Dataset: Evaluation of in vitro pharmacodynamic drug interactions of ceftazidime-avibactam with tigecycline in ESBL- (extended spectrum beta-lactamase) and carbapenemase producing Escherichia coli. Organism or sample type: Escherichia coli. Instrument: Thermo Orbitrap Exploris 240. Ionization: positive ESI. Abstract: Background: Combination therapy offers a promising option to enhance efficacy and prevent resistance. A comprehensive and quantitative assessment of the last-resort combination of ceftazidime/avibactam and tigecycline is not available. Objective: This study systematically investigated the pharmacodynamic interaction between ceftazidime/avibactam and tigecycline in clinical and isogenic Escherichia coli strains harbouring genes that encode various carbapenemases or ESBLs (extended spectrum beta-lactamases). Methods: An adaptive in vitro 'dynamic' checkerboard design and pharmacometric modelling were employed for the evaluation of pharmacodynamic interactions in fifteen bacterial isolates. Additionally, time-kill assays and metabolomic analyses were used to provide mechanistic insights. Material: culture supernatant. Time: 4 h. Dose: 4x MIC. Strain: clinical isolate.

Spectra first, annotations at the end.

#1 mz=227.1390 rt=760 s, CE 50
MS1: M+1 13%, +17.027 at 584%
58.0650:94 <C3H8N+>, 68.0494:38 <C4H6N+>, 70.0651:100 <C4H8N+>, 72.0806:34 <C4H10N+>, 82.0651:63 <C5H8N+>, 86.0965:66 <C5H12N+>, 153.1391:55 <C9H17N2+ (loss of C2H2O3)>, 171.8224:33, 181.1342:62 <C10H17N2O+ (loss of CH2O2)>
#2 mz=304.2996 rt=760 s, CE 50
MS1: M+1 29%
58.0650:35 <C3H8N+>, 63.0251:5, 70.0652:8 <C4H8N+>, 84.0806:9 <C5H10N+>, 91.0541:100 <C7H7+>, 212.2372:22 <C14H30N+ (loss of C7H8)>, 299.1775:5, 304.2991:32 <precursor>
#3 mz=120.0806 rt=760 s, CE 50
42.0337:2, 56.0494:13 <C3H6N+ (loss of C5H4)>, 57.0333:2, 74.0599:14, 77.0384:4 <C6H5+ (loss of C2H5N)>, 91.0542:7 <C7H7+ (loss of CH3N)>, 93.0698:11 <C7H9+ (loss of HCN)>, 102.0546:2, 103.0541:56 <C8H7+ (loss of NH3)>, 105.0449:3, 118.0653:1, 120.0806:100 <precursor>
#4 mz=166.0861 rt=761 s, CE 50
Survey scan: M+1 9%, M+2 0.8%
79.0542:3 <C6H7+ (loss of C3H5NO2)>, 93.0700:3 <C7H9+ (loss of C2H3NO2)>, 103.0541:15 <C8H7+ (loss of CH5NO2)>, 107.0492:3 <C7H7O+ (loss of C2H5NO)>, 120.0806:100 <C8H10N+ (loss of CH2O2)>
#5 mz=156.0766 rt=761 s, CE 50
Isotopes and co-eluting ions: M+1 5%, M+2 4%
82.0524:6, 83.0605:14 <C4H7N2+ (piece *Cc1cnc[nH]1)>, 93.0444:9 <C5H5N2+ (loss of CH5NO2)>, 95.0603:7 <C5H7N2+ (loss of CH3NO2)>, 95.1316:2, 110.0712:100 <C5H8N3+ histidine immonium>, 156.0771:7 <precursor>
#6 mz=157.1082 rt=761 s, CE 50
43.0291:25, 60.0555:25, 65.0605:28, 70.0650:100 <C4H8N+ (loss of C2H5N3O)>, 73.0635:24, 83.0620:12, 86.0968:14 <C5H12N+ (loss of CHN3O)>, 111.0749:38, 112.0872:38 <C5H10N3+ (loss of CH3NO)>, 125.0713:15, 157.1095:20 <precursor>
#7 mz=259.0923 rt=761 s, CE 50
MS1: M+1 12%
84.0443:100 <C4H6NO+>, 84.0809:7 <C5H10N+>, 85.0739:5, 99.9761:6, 102.0552:9 <C4H8NO2+>, 130.0498:19 <C5H8NO3+>, 148.0610:8 <C5H10NO4+>, 149.0720:6, 195.0754:8 <C9H11N2O3+ (loss of CH2O2 + H2O)>, 213.0878:7
#8 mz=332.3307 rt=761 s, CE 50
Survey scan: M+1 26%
58.0650:38 <C3H8N+>, 70.0651:7 <C4H8N+>, 91.0542:100 <C7H7+>, 240.2686:24 <C16H34N+ (loss of C7H8)>, 332.3302:31 <precursor>
#9 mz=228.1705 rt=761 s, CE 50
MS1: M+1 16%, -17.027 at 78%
70.0651:59 <C4H8N+>, 72.0809:63 <C4H10N+>, 77.9571:21, 84.0808:92 <C5H10N+>, 99.0917:29 <C5H11N2+>, 127.0867:32 <C6H11N2O+>, 129.1024:100 <C6H13N2O+ (loss of C5H9NO)>, 141.9523:28, 197.9250:26, 211.1445:65 <C11H19N2O2+ (loss of NH3)>, 223.7979:25
#10 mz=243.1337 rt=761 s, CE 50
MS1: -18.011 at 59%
69.0696:11 <C5H9+>, 70.0650:100 <C4H8N+>, 84.0445:13 <C4H6NO+>, 84.0807:65 <C5H10N+>, 86.0964:13 <C5H12N+>, 98.0597:17 <C5H8NO+>, 98.0964:57 <C6H12N+>
#11 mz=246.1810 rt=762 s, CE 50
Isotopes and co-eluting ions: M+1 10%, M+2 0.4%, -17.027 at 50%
55.0541:13 <C4H7+>, 70.0649:13 <C4H8N+>, 71.0683:6, 72.0807:83 <C4H10N+>, 84.0806:100 <C5H10N+>, 129.1020:17 <C6H13N2O+>, 130.0861:37 <C6H12NO2+>, 147.1128:30 <C6H15N2O2+ (loss of C5H9NO)>, 246.1804:3 <precursor>
#12 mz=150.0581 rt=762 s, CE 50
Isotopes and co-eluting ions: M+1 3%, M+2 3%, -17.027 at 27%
56.0494:100 <C3H6N+ (loss of C2H6O2S)>, 61.0105:58 <C2H5S+ (loss of C3H7NO2)>, 61.9889:6, 74.0236:8 <C2H4NO2+ (loss of C3H8S)>, 87.0263:13 <C4H7S+ (loss of CH5NO2)>, 102.0551:11 <C4H8NO2+ (loss of CH4S)>, 104.0529:35 <C4H10NS+ (loss of CH2O2)>, 109.9567:6, 133.0319:19 <C5H9O2S+ (loss of NH3)>
#13 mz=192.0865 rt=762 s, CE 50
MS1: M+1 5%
56.0495:53 <C3H6N+>, 57.0335:56 <C3H5O+>, 86.0601:19 <C4H8NO+>, 88.0395:57 <C3H6NO2+>, 104.0707:45 <C4H10NO2+ (loss of C3H4O3)>, 146.0818:100 <C6H12NO3+ (loss of CH2O2)>, 146.0944:24, 167.8608:17, 178.9710:19
#14 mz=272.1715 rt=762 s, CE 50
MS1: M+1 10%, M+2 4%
60.0556:10, 70.0650:100 <C4H8N+>, 72.0806:3, 75.8924:3, 84.0808:3, 112.0866:6 <C5H10N3+>, 116.0706:9 <C5H10NO2+>, 158.0927:5 <C6H12N3O2+>, 175.1186:28 <C6H15N4O2+ (loss of C5H7NO)>, 188.2097:3, 272.1719:10 <precursor>
#15 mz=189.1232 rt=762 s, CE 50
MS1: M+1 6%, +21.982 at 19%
44.0495:19 <C2H6N+>, 72.0807:100 <C4H10N+>, 73.0839:51, 86.0600:16 <C4H8NO+>, 86.0965:32 <C5H12N+>, 100.0759:35 <C5H10NO+ (loss of C3H7NO2)>, 101.0793:36, 120.0807:9, 132.8557:7, 172.1535:16
#16 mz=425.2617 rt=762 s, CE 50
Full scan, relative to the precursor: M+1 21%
56.0643:11, 70.0651:44 <C4H8N+>, 110.0712:100 <C5H8N3+>, 111.0750:36, 128.9132:10, 151.1762:10, 175.1185:12 <C6H15N4O2+>, 176.1219:13, 224.1589:14
#17 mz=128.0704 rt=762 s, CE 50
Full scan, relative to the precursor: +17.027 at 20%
55.0545:26 <C4H7+ (loss of C2H3NO2)>, 82.0650:100 <C5H8N+ (loss of CH2O2)>, 100.0757:35 <C5H10NO+ (loss of CO)>, 128.0704:35 <precursor>
#18 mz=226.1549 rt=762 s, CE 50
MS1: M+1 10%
67.0542:2, 70.0650:100 <C4H8N+>, 84.0807:30 <C5H10N+>, 125.0710:15 <C6H9N2O+>, 129.1022:40 <C6H13N2O+ (loss of C5H7NO)>, 154.0735:4, 181.1331:4, 209.1286:19 <C11H17N2O2+ (loss of NH3)>, 226.1552:8 <precursor>
#19 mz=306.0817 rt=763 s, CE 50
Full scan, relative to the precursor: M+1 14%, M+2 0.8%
70.0651:14 <C4H8N+>, 80.0493:22 <C5H6N+>, 82.0650:36 <C5H8N+>, 84.0443:100 <C4H6NO+>, 85.0283:84 <C4H5O2+>, 108.0445:14 <C6H6NO+>, 122.0602:18 <C7H8NO+>, 126.0548:61 <C6H8NO2+>, 130.0501:17 <C5H8NO3+>, 154.0497:45 <C7H8NO3+>, 172.0602:54 <C7H10NO4+>, 182.0446:55 <C8H8NO4+>, 196.0605:21 <C9H10NO4+>, 218.0666:19 <C8H12NO6+ (loss of C3H4O3)>
#20 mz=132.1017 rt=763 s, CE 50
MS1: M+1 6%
41.0386:5 <C3H5+ (loss of C3H9NO2)>, 43.0541:3 <C3H7+ (loss of C3H7NO2)>, 44.0494:14 <C2H6N+ (loss of C4H8O2)>, 56.0496:7, 57.0334:17, 58.0287:7, 58.0651:2, 68.0495:6, 69.0696:7 <C5H9+ (loss of CH5NO2)>, 84.0442:3, 86.0600:5, 86.0963:100 <C5H12N+ (loss of CH2O2)>, 132.1025:2 <precursor>

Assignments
1 (227.1390): Likely formula C11H18N2O3 ([M+H]+, ion C11H19N2O3+). Class: Carboxylic acids and derivatives.
Candidates for C11H18N2O3 [M+H]+, with the chance of each: cyclo(L-Leu-L-4-Hyp), CC(C)CC1NC(=O)C2CC(O)CN2C1=O (0.12); CC(C)CC1NC(=O)C2C(O)CCN2C1=O (0.10); CCC(C)C1NC(=O)C2C(O)CCN2C1=O (0.07); CCC(C)C1NC(=O)C2CCC(O)N2C1=O (0.04); Staphyloamide A, CCC(C)C1NC(=O)C2(O)CCCN2C1=O (0.04); other (0.63)
2 (304.2996): Composition C21H38N+; not identified further. Class: Benzene and substituted derivatives.
3 (120.0806): Composition C8H10N+; not identified further. Possibly formed in the source.
4 (166.0861): [M+H]+ of Phenylalanine (C9H11NO2); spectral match. NC(Cc1ccccc1)C(=O)O. Compound class: Carboxylic acids and derivatives.
5 (156.0766): Level 2: histidine | C6H9N3O2 | [M+H]+ | NC(Cc1cnc[nH]1)C(=O)O. (Organic acids and derivatives > Carboxylic acids and derivatives)
6 (157.1082): Composition C6H13N4O+; not identified further. Class: Carboxylic acids and derivatives.
Candidates, with the chance of each: Arginine, NC(N)=NCCCC(N)C(=O)O as [M+H-H2O]+ (0.30); 2-(2-oxopiperidin-3-yl)guanidine, NC(N)=NC1CCCNC1=O as [M+H]+ (0.06); 3-amino-2-oxopiperidine-1-carboximidamide, N=C(N)N1CCCC(N)C1=O as [M+H]+ (0.06); other (0.58)
7 (259.0923): Composition C10H15N2O6+; not identified further. Class: Carboxylic acids and derivatives.
8 (332.3307): Benzyl-dimethyl-tetradecylammonium, CCCCCCCCCCCCCC[N+](C)(C)Cc1ccccc1 or a close isomer (C23H42N, [M]+). Class: Benzene and substituted derivatives.
Candidates for C23H42N [M]+, with the chance of each: Benzyl-dimethyl-tetradecylammonium, CCCCCCCCCCCCCC[N+](C)(C)Cc1ccccc1 (0.96); other (0.04)
9 (228.1705): Composition C11H22N3O2+; not identified further. Class: Carboxylic acids and derivatives.
10 (243.1337): Likely formula C11H18N2O4 ([M+H]+, ion C11H19N2O4+). Class: Carboxylic acids and derivatives.
11 (246.1810): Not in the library, but it fragments like Lysyl-Isoleucine (CCC(C)C(NC(=O)C(N)CCCCN)C(=O)O) offset by -14.0157 = -CH2. Ion C11H24N3O3+, neutral C11H23N3O3. The scaffold is a hypothesis.
12 (150.0581): Neutral formula C5H11NO2S ([M+H]+); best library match Methionine, SMILES C(=O)(O)C(N)CCSC.
13 (192.0865): Likely formula C7H13NO5 ([M+H]+, ion C7H14NO5+). Class: Carboxylic acids and derivatives.
Candidates for C7H13NO5 [M+H]+, with the chance of each: CC1(C(=O)O)NC(CO)(CO)CO1 (0.34); other (0.66)
14 (272.1715): Likely formula C11H21N5O3 ([M+H]+, ion C11H22N5O3+). Class: Carboxylic acids and derivatives.
Candidates for C11H21N5O3 [M+H]+, with the chance of each: NC(N)=NCCCC(N)C(=O)N1CCCC1C(=O)O (0.40); Prolylarginine, N=C(N)NCCCC(NC(=O)C1CCCN1)C(=O)O (0.07); other (0.53)
15 (189.1232): Composition C8H17N2O3+; not identified further. Class: Carboxylic acids and derivatives. Possibly formed in the source.
16 (425.2617): Likely formula C18H32N8O4 ([M+H]+, ion C18H33N8O4+). Class: Polypeptides.
17 (128.0704): Composition C6H10NO2+; not identified further.
Candidates, with the chance of each: O=C(O)C1=NCCCC1 as [M+H]+ (0.31); Isoguvacine, O=C(O)C1=CCNCC1 as [M+H]+ (0.07); O=C(O)C1CCC(O)CN1 as [M+H-H2O]+ (0.04); 4-Methylene-proline, C=C1CNC(C(=O)O)C1 as [M+H]+ (0.04); other (0.54)
18 (226.1549): Composition C11H20N3O2+; not identified further. Class: Carboxylic acids and derivatives.
19 (306.0817): Likely formula C11H15NO9 ([M+H]+, ion C11H16NO9+). Class: Carboxylic acids and derivatives.
20 (132.1017): Level 3: C6H13NO2 | [M+H]+ | Leucine or isomer | C(N)(CC(C)C)C(=O)O The spectrum does not separate it from Norleucine (CCCCC(N)C(=O)O).
